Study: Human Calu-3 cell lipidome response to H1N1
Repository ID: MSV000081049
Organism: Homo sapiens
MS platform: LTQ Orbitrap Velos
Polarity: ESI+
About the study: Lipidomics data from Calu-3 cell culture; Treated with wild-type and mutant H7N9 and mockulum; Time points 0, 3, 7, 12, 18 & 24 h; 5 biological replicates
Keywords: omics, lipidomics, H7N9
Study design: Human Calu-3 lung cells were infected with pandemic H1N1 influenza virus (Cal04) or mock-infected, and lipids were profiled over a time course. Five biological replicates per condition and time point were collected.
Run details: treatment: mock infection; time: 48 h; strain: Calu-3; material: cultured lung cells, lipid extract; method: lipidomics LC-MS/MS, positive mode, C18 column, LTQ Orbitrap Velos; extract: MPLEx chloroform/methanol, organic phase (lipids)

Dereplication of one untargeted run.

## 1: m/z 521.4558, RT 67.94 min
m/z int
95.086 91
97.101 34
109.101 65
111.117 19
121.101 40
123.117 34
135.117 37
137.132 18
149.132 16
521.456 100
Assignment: Composition C33H61O4+; not identified further. Likely class: Glycerolipids. (p = 1.00).
Peak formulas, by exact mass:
95.086 C7H11+
97.101 C7H13+
109.101 C8H13+
111.117 C8H15+
121.101 C9H13+
123.117 C9H15+
135.117 C10H15+
137.132 C10H17+
149.132 C11H17+
521.456 C33H61O4+ (precursor)

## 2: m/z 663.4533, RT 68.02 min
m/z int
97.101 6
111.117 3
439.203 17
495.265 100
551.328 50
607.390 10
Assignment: Neutral formula C42H63O4P ([M+H]+); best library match Tris(2,4-di-tert-butylphenyl)phosphate, SMILES CC(C)(C)c1ccc(OP(=O)(Oc2ccc(C(C)(C)C)cc2C(C)(C)C)Oc2ccc(C(C)(C)C)cc2C(C)(C)C)c(C(C)(C)C)c1. Belongs to Organic acids and derivatives > Organic phosphoric acids and derivatives.
Peak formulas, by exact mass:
439.203 C26H32O4P+
495.265 C30H40O4P+
551.328 C34H48O4P+
607.390 C38H56O4P+ loss of C4H8

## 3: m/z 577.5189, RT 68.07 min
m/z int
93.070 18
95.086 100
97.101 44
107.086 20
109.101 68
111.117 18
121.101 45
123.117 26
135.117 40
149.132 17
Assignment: Composition C37H69O4+; not identified further. Likely class: Glycerolipids. (p = 1.00).
Peak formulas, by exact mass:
93.070 C7H9+
95.086 C7H11+
97.101 C7H13+
107.086 C8H11+
109.101 C8H13+
111.117 C8H15+
121.101 C9H13+
123.117 C9H15+
135.117 C10H15+
149.132 C11H17+

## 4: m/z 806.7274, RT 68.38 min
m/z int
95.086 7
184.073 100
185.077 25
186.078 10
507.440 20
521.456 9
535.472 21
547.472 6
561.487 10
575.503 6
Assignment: Lipid: TG 47:2 (C50H92O6, [M+NH4]+). Sum composition; the individual chains are not resolved.
Peak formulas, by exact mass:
95.086 C7H11+
507.440 C32H59O4+
521.456 C33H61O4+
535.472 C34H63O4+
547.472 C35H63O4+
561.487 C36H65O4+
575.503 C37H67O4+

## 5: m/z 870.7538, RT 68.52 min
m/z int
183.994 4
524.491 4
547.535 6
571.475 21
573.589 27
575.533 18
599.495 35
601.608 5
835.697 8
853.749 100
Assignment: Composition C55H100NO6+; not identified further. Likely class: Glycerolipids. (p = 1.00).
Peak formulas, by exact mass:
571.475 C37H63O4+
853.749 C55H99NO5+•

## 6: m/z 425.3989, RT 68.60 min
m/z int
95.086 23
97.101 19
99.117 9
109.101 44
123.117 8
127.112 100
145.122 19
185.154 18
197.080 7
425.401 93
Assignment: Level 4: C27H52O3 | [M+H]+.
Peak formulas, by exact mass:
95.086 C7H11+
97.101 C7H13+
99.117 C7H15+
109.101 C8H13+
123.117 C9H15+
127.112 C8H15O+
145.122 C8H17O2+
185.154 C11H21O2+
425.401 C27H53O3+ (precursor)

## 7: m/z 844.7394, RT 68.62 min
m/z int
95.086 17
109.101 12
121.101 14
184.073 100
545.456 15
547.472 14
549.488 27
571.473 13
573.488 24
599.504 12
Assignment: [M+NH4]+ of TG 50:4, C53H94O6 (rule-based lipid annotation).
Peak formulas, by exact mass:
95.086 C7H11+
109.101 C8H13+
121.101 C9H13+
545.456 C35H61O4+
547.472 C35H63O4+
549.488 C35H65O4+
571.473 C37H63O4+
573.488 C37H65O4+
599.504 C39H67O4+

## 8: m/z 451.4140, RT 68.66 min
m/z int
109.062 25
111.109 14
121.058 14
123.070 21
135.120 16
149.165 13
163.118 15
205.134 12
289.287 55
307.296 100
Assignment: Not annotated.

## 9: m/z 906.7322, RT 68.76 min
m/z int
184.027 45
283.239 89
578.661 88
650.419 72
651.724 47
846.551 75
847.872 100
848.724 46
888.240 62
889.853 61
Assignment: Not annotated.

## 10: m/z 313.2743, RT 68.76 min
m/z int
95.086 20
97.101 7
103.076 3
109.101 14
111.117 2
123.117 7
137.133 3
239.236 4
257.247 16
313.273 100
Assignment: Composition C19H37O3+; not identified further. Likely class: Glycerolipids. (p = 1.00).
Peak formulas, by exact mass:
95.086 C7H11+
97.101 C7H13+
103.076 C5H11O2+
109.101 C8H13+
111.117 C8H15+
123.117 C9H15+
137.133 C10H17+
239.236 C16H31O+ loss of C3H6O2
257.247 C16H33O2+ loss of C3H4O
313.273 C19H37O3+ (precursor)

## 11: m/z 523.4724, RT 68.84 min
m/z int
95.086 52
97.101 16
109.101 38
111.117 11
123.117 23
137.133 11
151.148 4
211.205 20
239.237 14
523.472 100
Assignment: Composition C33H63O4+; not identified further. Likely class: Glycerolipids. (p = 0.96).
Peak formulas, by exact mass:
95.086 C7H11+
97.101 C7H13+
109.101 C8H13+
111.117 C8H15+
123.117 C9H15+
137.133 C10H17+
151.148 C11H19+
211.205 C14H27O+
239.237 C16H31O+
523.472 C33H63O4+ (precursor)

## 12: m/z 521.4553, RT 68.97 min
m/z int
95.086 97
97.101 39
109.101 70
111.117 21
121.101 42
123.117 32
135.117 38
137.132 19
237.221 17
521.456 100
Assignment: Composition C33H61O4+; not identified further. Likely class: Glycerolipids. (p = 1.00).
Peak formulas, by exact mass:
95.086 C7H11+
97.101 C7H13+
109.101 C8H13+
111.117 C8H15+
121.101 C9H13+
123.117 C9H15+
135.117 C10H15+
137.132 C10H17+
237.221 C16H29O+
521.456 C33H61O4+ (precursor)

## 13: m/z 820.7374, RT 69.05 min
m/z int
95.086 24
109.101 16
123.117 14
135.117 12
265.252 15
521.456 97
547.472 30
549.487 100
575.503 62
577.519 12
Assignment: [M+NH4]+ of TG 48:2, C51H94O6 (rule-based lipid annotation).
Peak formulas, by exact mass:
95.086 C7H11+
109.101 C8H13+
123.117 C9H15+
135.117 C10H15+
265.252 C18H33O+
521.456 C33H61O4+
547.472 C35H63O4+
549.487 C35H65O4+
575.503 C37H67O4+
577.519 C37H69O4+

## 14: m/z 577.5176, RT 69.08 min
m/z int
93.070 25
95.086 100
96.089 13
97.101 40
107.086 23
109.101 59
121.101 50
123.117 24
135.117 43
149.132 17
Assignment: Composition C37H69O4+; not identified further. Likely class: Glycerolipids. (p = 1.00).
Peak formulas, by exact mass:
93.070 C7H9+
95.086 C7H11+
97.101 C7H13+
107.086 C8H11+
109.101 C8H13+
121.101 C9H13+
123.117 C9H15+
135.117 C10H15+
149.132 C11H17+

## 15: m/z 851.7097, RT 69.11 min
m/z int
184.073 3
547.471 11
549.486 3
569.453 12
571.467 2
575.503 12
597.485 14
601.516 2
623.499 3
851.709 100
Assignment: Ion C53H96NaO6+, likely [M+Na]+ of C53H96O6; structure open. Likely class: Glycerolipids. (p = 0.97).
Peak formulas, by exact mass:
184.073 C9H12O4+•
569.453 C35H62NaO4+
571.467 C35H64NaO4+
597.485 C37H66NaO4+
623.499 C39H68NaO4+
851.709 C53H96NaO6+ (precursor)

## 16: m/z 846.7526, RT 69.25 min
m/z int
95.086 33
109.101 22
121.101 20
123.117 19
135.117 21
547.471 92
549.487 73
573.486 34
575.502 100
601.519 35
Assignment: [M+NH4]+ of TG 50:3, C53H96O6 (rule-based lipid annotation).
Peak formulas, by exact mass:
95.086 C7H11+
109.101 C8H13+
121.101 C9H13+
123.117 C9H15+
135.117 C10H15+
547.471 C35H63O4+
549.487 C35H65O4+
573.486 C37H65O4+
575.502 C37H67O4+
601.519 C39H69O4+

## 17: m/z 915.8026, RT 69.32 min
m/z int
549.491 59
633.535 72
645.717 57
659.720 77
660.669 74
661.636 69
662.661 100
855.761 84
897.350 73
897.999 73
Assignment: No confident match or formula.

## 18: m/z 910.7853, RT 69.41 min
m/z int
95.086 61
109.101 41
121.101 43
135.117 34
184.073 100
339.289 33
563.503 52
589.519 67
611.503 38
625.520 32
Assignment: Lipid: TG 55:6 (C58H100O6, [M+NH4]+).
Peak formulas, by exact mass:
95.086 C7H11+
109.101 C8H13+
121.101 C9H13+
135.117 C10H15+
339.289 C21H39O3+
563.503 C36H67O4+
589.519 C38H69O4+
611.503 C40H67O4+
625.520 C41H69O4+

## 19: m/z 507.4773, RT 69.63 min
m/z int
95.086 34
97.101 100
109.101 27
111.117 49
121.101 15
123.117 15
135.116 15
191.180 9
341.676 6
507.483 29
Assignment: Precursor ion composition C33H63O3+; no structure assigned.
Peak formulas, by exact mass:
95.086 C7H11+
97.101 C7H13+
109.101 C8H13+
111.117 C8H15+
121.101 C9H13+
123.117 C9H15+
135.116 C10H15+
191.180 C14H23+
507.483 C33H63O3+ (precursor)

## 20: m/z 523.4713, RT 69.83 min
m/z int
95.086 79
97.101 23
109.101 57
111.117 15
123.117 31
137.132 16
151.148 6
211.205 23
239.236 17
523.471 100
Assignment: Composition C33H63O4+; not identified further. Likely class: Glycerolipids. (p = 0.96).
Peak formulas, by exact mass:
95.086 C7H11+
97.101 C7H13+
109.101 C8H13+
111.117 C8H15+
123.117 C9H15+
137.132 C10H17+
151.148 C11H19+
211.205 C14H27O+
239.236 C16H31O+
523.471 C33H63O4+ (precursor)

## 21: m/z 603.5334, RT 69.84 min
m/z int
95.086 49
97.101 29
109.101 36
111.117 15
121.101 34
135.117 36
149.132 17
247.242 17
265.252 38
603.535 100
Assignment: Ion C39H71O4+, likely [M+H-H2O]+ of C39H72O5; structure open. Likely class: Glycerolipids. (p = 0.96).
Peak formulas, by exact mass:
95.086 C7H11+
97.101 C7H13+
109.101 C8H13+
111.117 C8H15+
121.101 C9H13+
135.117 C10H15+
149.132 C11H17+
247.242 C18H31+
265.252 C18H33O+
603.535 C39H71O4+ (precursor)

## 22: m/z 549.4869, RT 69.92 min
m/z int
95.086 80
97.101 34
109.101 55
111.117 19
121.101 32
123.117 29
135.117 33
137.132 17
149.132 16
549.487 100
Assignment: Ion C35H65O4+, likely [M+H-H2O]+ of C35H66O5; structure open. Likely class: Glycerolipids. (p = 0.92).
Peak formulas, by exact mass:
95.086 C7H11+
97.101 C7H13+
109.101 C8H13+
111.117 C8H15+
121.101 C9H13+
123.117 C9H15+
135.117 C10H15+
137.132 C10H17+
149.132 C11H17+
549.487 C35H65O4+ (precursor)

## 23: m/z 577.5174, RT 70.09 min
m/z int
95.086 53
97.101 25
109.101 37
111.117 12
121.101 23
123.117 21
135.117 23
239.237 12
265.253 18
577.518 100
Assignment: Composition C37H69O4+; not identified further. Likely class: Glycerolipids. (p = 1.00).
Peak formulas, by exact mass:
95.086 C7H11+
97.101 C7H13+
109.101 C8H13+
111.117 C8H15+
121.101 C9H13+
123.117 C9H15+
135.117 C10H15+
239.237 C16H31O+
265.253 C18H33O+
577.518 C37H69O4+ (precursor)

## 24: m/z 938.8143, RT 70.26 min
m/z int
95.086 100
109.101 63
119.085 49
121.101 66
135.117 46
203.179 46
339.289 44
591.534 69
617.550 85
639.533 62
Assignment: Level 3: TG 57:6 | C60H104O6 | [M+NH4]+. Only the total of carbons and double bonds is known.
Peak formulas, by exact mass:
95.086 C7H11+
109.101 C8H13+
119.085 C9H11+
121.101 C9H13+
135.117 C10H15+
203.179 C15H23+
339.289 C21H39O3+
591.534 C38H71O4+
617.550 C40H73O4+
639.533 C42H71O4+

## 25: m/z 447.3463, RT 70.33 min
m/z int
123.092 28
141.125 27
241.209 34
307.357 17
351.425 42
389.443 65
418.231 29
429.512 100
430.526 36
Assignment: Unknown.

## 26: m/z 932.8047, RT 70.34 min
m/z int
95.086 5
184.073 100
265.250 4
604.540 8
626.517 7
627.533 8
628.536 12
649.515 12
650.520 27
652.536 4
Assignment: Unknown.

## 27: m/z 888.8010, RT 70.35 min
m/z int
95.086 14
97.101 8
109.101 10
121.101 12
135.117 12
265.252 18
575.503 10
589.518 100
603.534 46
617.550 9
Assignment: triacylglycerol; TG 53:3; C56H102O6; [M+NH4]+.
Peak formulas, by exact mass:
95.086 C7H11+
97.101 C7H13+
109.101 C8H13+
121.101 C9H13+
135.117 C10H15+
265.252 C18H33O+
575.503 C37H67O4+
589.518 C38H69O4+
603.534 C39H71O4+
617.550 C40H73O4+

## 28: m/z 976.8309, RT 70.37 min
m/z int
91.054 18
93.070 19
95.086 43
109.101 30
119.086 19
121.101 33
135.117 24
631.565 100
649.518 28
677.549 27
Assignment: [M+NH4]+ of TG 60:8, C63H106O6 (rule-based lipid annotation).
Peak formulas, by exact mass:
91.054 C7H7+
93.070 C7H9+
95.086 C7H11+
109.101 C8H13+
119.086 C9H11+
121.101 C9H13+
135.117 C10H15+
631.565 C41H75O4+
649.518 C43H69O4+
677.549 C45H73O4+

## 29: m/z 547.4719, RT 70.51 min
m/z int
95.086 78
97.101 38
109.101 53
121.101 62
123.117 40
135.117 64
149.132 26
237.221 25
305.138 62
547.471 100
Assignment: Ion C35H63O4+, likely [M+H-H2O]+ of C35H64O5; structure open. Likely class: Glycerolipids. (p = 0.91).
Peak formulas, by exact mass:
95.086 C7H11+
97.101 C7H13+
109.101 C8H13+
121.101 C9H13+
123.117 C9H15+
135.117 C10H15+
149.132 C11H17+
237.221 C16H29O+
547.471 C35H63O4+ (precursor)

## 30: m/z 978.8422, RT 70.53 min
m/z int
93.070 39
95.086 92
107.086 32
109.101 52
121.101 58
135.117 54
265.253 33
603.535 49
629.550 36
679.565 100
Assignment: Composition C63H112NO6+; not identified further. Likely class: Glycerolipids. (p = 1.00).
Peak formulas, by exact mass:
93.070 C7H9+
95.086 C7H11+
107.086 C8H11+
109.101 C8H13+
121.101 C9H13+
135.117 C10H15+
265.253 C18H33O+
603.535 C39H71O4+
629.550 C41H73O4+
679.565 C45H75O4+

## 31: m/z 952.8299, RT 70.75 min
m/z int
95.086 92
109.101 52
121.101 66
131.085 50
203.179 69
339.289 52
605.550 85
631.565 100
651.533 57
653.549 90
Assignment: triacylglycerol; TG 58:6; C61H106O6; [M+NH4]+.
Peak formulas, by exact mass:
95.086 C7H11+
109.101 C8H13+
121.101 C9H13+
131.085 C10H11+
203.179 C15H23+
339.289 C21H39O3+
605.550 C39H73O4+
631.565 C41H75O4+
651.533 C43H71O4+
653.549 C43H73O4+

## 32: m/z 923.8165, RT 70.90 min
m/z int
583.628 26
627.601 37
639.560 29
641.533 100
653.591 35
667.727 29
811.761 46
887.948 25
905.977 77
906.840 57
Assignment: Unassigned.

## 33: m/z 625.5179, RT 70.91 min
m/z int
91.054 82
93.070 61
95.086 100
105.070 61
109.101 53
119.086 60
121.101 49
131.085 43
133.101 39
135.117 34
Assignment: Ion C41H69O4+, likely [M+H-H2O]+ of C41H70O5; structure open. Likely class: Glycerolipids. (p = 0.98).
Peak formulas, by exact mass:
91.054 C7H7+
93.070 C7H9+
95.086 C7H11+
105.070 C8H9+
109.101 C8H13+
119.086 C9H11+
121.101 C9H13+
131.085 C10H11+
133.101 C10H13+
135.117 C10H15+

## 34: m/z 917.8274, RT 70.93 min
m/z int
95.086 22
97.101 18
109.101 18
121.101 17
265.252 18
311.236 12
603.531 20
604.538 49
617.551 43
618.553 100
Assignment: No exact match. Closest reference: TG 53:3 ([M+NH4]+ 888.8015), shifted by +29.0265 (+CH3N). Formula C57H105NO6, [M+NH4]+. The formula is firmer than the structure.
Peak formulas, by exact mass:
95.086 C7H11+
97.101 C7H13+
109.101 C8H13+
121.101 C9H13+
265.252 C18H33O+
603.531 C34H71N2O6+
617.551 C40H73O4+

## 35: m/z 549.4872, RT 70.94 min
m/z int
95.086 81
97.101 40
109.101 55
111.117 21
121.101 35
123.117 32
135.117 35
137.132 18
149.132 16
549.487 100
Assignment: Composition C35H65O4+; not identified further. Likely class: Glycerolipids. (p = 0.99).
Peak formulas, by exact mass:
95.086 C7H11+
97.101 C7H13+
109.101 C8H13+
111.117 C8H15+
121.101 C9H13+
123.117 C9H15+
135.117 C10H15+
137.132 C10H17+
149.132 C11H17+
549.487 C35H65O4+ (precursor)

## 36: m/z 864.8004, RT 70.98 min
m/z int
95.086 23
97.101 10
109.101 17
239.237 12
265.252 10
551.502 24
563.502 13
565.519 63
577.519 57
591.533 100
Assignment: Level 3: TG 51:1 | C54H102O6 | [M+NH4]+.
Peak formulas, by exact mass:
95.086 C7H11+
97.101 C7H13+
109.101 C8H13+
239.237 C16H31O+
265.252 C18H33O+
551.502 C35H67O4+
563.502 C36H67O4+
565.519 C36H69O4+
577.519 C37H69O4+
591.533 C38H71O4+

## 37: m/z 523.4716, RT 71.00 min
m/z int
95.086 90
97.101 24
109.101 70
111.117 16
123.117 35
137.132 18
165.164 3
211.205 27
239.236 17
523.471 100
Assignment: Composition C33H63O4+; not identified further. Likely class: Glycerolipids. (p = 0.96).
Peak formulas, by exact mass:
95.086 C7H11+
97.101 C7H13+
109.101 C8H13+
111.117 C8H15+
123.117 C9H15+
137.132 C10H17+
211.205 C14H27O+
239.236 C16H31O+
523.471 C33H63O4+ (precursor)

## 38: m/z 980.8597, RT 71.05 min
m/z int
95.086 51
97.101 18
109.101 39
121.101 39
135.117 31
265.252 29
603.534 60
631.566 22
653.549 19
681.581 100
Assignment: Lipid: TG 60:6 (C63H110O6, [M+NH4]+). Only the total of carbons and double bonds is known.
Peak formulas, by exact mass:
95.086 C7H11+
97.101 C7H13+
109.101 C8H13+
121.101 C9H13+
135.117 C10H15+
265.252 C18H33O+
603.534 C39H71O4+
631.566 C41H75O4+
653.549 C43H73O4+
681.581 C45H77O4+
